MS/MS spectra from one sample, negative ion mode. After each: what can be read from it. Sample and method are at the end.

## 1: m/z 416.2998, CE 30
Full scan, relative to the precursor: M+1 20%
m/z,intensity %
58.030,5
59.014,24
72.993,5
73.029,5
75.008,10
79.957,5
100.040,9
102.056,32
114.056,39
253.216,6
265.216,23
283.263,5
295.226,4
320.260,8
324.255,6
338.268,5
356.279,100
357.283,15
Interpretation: Main product ions: 356.279 C20H38NO4-, 114.056 C5H8NO2-, 102.056 C4H8NO2-. Ion formula C22H42NO6-; adduct and structure open. RT = 4.7 min

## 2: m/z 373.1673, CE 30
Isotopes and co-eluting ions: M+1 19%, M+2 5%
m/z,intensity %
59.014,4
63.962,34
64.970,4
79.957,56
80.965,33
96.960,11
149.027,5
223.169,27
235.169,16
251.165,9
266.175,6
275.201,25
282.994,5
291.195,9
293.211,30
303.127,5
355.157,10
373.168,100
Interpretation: C18H29O6S-; most likely C18H30O6S as [M-H]-. No structure assigned. RT = 4.8 min

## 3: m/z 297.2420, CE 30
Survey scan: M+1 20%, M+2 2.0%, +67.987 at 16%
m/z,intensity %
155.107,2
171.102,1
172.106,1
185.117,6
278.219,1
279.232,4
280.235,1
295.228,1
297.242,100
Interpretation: Ion formula C18H33O3-; adduct and structure open. Likely class: Fatty Acyls. RT = 4.8 min

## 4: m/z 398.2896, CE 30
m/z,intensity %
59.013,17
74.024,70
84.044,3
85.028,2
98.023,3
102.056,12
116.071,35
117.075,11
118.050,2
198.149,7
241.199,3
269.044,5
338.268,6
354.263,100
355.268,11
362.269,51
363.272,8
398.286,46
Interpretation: Assigned ions: 362.269 C22H36NO3-, 354.263 C20H36NO4-, 116.071 C5H10NO2-, 102.056 C4H8NO2-, 74.024 C2H4NO2-, 59.013 C2H3O2-. C22H40NO5-; most likely C22H41NO5 as [M-H]-. No structure assigned. Likely class: Carboxylic acids and derivatives. RT = 4.8 min

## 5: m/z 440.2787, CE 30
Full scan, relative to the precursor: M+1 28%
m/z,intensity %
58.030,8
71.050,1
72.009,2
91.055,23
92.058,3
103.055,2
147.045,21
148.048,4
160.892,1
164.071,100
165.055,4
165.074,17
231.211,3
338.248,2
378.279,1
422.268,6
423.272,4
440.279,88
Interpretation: C27H38NO4-; most likely C27H39NO4 as [M-H]-. No structure assigned. Likely class: Carboxylic acids and derivatives. RT = 4.7 min

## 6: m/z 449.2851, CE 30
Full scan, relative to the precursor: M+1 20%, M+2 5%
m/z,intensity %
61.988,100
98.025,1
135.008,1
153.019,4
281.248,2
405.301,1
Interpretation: Formula only (level 4): ion C21H41N2O8-; adduct uncertain. RT = 4.8 min

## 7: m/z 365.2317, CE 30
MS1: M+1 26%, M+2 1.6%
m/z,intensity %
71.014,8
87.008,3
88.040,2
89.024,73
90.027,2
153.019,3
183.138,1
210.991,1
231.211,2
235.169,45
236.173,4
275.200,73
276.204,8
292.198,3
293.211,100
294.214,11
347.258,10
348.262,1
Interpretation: Ion formula C21H33O5-; adduct and structure open. Likely class: Fatty Acyls. RT = 4.7 min

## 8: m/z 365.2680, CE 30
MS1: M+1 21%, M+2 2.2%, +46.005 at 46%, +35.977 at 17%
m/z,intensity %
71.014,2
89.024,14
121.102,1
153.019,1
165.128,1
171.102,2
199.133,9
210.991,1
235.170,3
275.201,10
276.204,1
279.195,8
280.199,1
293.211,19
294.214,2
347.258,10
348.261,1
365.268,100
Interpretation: C22H37O4-; most likely C22H38O4 as [M-H]-. No structure assigned. RT = 4.8 min

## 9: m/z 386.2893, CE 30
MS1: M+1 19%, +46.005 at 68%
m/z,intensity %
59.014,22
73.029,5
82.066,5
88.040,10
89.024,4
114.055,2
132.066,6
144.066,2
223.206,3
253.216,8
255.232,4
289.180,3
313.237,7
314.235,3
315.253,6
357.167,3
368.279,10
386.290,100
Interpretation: C21H40NO5-; most likely C21H41NO5 as [M-H]-. No structure assigned. RT = 4.6 min

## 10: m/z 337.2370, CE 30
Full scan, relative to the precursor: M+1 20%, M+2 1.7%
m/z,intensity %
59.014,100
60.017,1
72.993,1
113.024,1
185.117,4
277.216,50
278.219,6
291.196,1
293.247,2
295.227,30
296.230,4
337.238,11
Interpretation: Ion formula C20H33O4-; adduct and structure open. RT = 4.8 min

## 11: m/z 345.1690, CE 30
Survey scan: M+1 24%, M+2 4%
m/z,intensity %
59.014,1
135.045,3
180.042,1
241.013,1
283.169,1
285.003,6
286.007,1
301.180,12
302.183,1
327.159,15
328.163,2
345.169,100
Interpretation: C20H25O5-; most likely C20H26O5 as [M-H]-. No structure assigned. RT = 4.7 min

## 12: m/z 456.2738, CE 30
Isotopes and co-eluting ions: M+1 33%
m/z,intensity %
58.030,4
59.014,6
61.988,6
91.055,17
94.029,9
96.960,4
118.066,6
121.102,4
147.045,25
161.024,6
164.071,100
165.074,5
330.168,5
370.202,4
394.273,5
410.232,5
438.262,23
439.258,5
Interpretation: C27H38NO5-; most likely C27H39NO5 as [M-H]-. No structure assigned. Likely class: Carboxylic acids and derivatives. RT = 4.8 min

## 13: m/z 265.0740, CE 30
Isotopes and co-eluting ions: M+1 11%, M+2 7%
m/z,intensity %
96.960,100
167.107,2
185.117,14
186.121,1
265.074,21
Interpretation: C10H17O6S-; most likely C10H18O6S as [M-H]-. No structure assigned. RT = 4.8 min

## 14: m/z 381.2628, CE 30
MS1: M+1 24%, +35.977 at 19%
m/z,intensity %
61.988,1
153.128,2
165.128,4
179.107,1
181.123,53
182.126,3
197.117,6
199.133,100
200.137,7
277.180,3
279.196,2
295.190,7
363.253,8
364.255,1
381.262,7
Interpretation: Ion formula C22H37O5-; adduct and structure open. RT = 4.6 min

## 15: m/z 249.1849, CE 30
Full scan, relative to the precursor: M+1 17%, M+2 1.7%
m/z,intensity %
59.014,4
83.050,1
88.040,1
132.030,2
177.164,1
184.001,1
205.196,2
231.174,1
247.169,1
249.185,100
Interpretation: Peaks explained: 205.196 C15H25-, 59.014 C2H3O2-. Ion formula C16H25O2-; adduct and structure open. Likely class: Fatty Acyls. RT = 4.8 min

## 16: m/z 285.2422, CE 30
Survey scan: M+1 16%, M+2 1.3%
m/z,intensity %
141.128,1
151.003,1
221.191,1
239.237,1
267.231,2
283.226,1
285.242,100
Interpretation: Ion formula C17H33O3-; adduct and structure open. RT = 4.7 min

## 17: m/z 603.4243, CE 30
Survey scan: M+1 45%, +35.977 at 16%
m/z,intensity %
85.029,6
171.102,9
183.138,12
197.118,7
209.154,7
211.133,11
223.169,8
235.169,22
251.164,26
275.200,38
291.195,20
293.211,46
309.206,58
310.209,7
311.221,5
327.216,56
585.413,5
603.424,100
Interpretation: Ion formula C36H59O7-; adduct and structure open. RT = 4.9 min

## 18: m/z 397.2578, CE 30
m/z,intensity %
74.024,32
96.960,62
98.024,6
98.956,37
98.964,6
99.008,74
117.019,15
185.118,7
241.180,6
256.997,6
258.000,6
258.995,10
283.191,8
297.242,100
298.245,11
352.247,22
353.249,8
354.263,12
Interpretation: Fragment formulas: 297.242 C18H33O3-, 99.008 C4H3O3-. Ion formula C22H37O6-; adduct and structure open. Likely class: Fatty Acyls. RT = 4.8 min

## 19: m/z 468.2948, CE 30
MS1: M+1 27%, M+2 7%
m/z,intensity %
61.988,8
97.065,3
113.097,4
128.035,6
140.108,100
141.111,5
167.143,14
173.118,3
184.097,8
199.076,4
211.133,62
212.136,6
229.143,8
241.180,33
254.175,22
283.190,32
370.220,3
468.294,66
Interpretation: Ion formula probably C25H42NO7-. RT = 4.8 min

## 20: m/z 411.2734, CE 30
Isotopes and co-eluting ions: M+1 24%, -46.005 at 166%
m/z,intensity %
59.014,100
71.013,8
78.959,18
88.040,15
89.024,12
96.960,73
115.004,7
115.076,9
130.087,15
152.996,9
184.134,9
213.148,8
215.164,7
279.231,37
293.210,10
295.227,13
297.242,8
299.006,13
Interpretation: Ion formula C23H39O6-; adduct and structure open. Another ion of the same compound would help confirm this. RT = 4.8 min

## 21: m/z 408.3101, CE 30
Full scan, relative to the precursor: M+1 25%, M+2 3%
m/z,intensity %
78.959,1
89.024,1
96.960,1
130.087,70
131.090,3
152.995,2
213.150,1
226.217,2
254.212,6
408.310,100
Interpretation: C24H42NO4-; most likely C24H43NO4 as [M-H]-. No structure assigned. Likely class: Carboxylic acids and derivatives. RT = 4.7 min

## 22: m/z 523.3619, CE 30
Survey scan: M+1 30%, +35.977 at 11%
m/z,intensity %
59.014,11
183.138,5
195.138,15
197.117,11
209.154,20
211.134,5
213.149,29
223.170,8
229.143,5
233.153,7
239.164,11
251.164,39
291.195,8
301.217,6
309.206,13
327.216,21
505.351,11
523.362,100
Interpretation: C30H51O7-; most likely C30H52O7 as [M-H]-. No structure assigned. RT = 4.7 min

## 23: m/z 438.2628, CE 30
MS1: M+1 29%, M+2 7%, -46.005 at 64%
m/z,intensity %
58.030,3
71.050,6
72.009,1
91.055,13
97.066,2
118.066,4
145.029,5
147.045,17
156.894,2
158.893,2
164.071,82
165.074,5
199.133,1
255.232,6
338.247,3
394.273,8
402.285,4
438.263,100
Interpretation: Ion formula C27H36NO4-; adduct and structure open. Likely class: Carboxylic acids and derivatives. RT = 4.7 min

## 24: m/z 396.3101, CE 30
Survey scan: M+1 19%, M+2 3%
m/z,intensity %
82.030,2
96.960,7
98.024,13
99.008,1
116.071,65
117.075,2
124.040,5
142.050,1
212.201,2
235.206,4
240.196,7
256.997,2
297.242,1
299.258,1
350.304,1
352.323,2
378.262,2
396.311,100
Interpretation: C23H42NO4-; most likely C23H43NO4 as [M-H]-. No structure assigned. Likely class: Carboxylic acids and derivatives. RT = 4.8 min

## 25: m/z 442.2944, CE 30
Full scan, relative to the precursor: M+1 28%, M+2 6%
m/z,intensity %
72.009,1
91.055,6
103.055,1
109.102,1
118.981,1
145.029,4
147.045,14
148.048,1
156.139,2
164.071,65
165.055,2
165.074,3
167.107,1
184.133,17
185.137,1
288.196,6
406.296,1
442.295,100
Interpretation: Peaks explained: 184.133 C10H18NO2-, 164.071 C9H10NO2-, 147.045 C9H7O2-. C27H40NO4-; most likely C27H41NO4 as [M-H]-. No structure assigned. Likely class: Carboxylic acids and derivatives. RT = 4.8 min

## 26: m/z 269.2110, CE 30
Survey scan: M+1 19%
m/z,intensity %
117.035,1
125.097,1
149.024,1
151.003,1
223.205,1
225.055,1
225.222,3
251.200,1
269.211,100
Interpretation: Ion formula C16H29O3-; adduct and structure open. RT = 4.6 min

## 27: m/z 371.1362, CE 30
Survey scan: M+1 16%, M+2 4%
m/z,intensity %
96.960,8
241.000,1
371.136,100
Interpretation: C14H27O9S-; most likely C14H28O9S as [M-H]-. No structure assigned. RT = 4.7 min

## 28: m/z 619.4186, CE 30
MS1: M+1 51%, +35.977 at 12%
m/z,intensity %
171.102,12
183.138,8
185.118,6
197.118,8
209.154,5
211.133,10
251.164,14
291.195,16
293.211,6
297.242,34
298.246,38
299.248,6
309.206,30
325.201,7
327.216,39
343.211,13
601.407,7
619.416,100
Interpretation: Ion formula C36H59O8-; adduct and structure open. RT = 4.7 min

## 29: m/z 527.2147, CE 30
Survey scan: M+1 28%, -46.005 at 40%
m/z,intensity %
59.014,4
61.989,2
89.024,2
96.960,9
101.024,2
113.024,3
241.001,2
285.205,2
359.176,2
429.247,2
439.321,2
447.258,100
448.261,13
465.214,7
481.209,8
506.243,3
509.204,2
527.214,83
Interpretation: Ion formula C22H39O12S-; adduct and structure open. Likely class: Fatty Acyls. RT = 4.8 min

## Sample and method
Organism: Medicago sativa (alfalfa silage)
MS platform: Thermo Orbitrap Exploris 120
Preparation in this study: Freeze-dried silage extracted with methanol:acetonitrile:water (2:2:1) with internal standards, sonicated. Kinetex C18 UPLC, Orbitrap Exploris 120, positive and negative ESI, data-dependent MS/MS.
Treatment: no inoculation (water spray control)
Material: alfalfa silage
Method: negative mode
This injection: sample source: CK Silage; chromatography: Reversed phase; Phenomenex Kinetex HILIC (50 x 2.1 mm, 2.6 μm)
Study: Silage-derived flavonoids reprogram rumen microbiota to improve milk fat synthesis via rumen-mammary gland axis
